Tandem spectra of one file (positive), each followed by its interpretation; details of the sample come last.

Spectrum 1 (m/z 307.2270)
85.029 [100.00] (C4H5O2+)
93.070 [18.28] (C7H9+)
107.086 [19.25] (C8H11+)
125.060 [32.34] (C7H9O2+)
133.101 [26.47] (C10H13+)
145.101 [20.31] (C11H13+)
151.076 [22.65] (C9H11O2+)
223.126 [18.53]
271.170 [19.86]
275.201 [40.41] (C18H27O2+ (CH4O lost))
Result: Composition C19H31O3+; not identified further. (p = 1.00). Retention 640 s.

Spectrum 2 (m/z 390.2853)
97.065 [15.77] (C6H9O+)
101.060 [24.90] (C5H9O2+)
111.044 [100.00] (C6H7O2+)
115.075 [55.71] (C6H11O2+)
129.055 [44.36] (C6H9O3+)
139.112 [18.46] (C9H15O+)
143.070 [86.28] (C7H11O3+)
161.081 [70.85] (C7H13O4+)
163.148 [20.81] (C12H19+)
181.159 [21.25] (C12H21O+)
Result: Ion C20H40NO6+, likely [M+NH4]+ of C20H36O6; structure open. Class: Fatty Acyls. (p = 0.99). Retention 641 s.

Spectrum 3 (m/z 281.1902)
81.070 [29.81] (C6H9+)
95.086 [31.43] (C7H11+)
105.070 [29.07] (C8H9+)
107.086 [36.09] (C8H11+)
119.086 [49.30] (C9H11+)
143.086 [37.66] (C11H11+)
157.101 [36.55] (C12H13+)
171.117 [36.79] (C13H15+)
197.165 [45.02]
281.191 [100.00] (C20H25O+ (precursor))
Result: Composition C20H25O+; not identified further. (p = 1.00). Retention 641 s.

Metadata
Source given for the study: Ocean Environmental Samples
MS platform: Q Exactive
Study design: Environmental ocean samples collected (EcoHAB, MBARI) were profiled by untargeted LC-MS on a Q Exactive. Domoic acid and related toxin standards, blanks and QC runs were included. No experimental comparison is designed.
Run details: method: Q Exactive
Project: 220420 EcoHABMBARI0421 EnvMetabOrbi
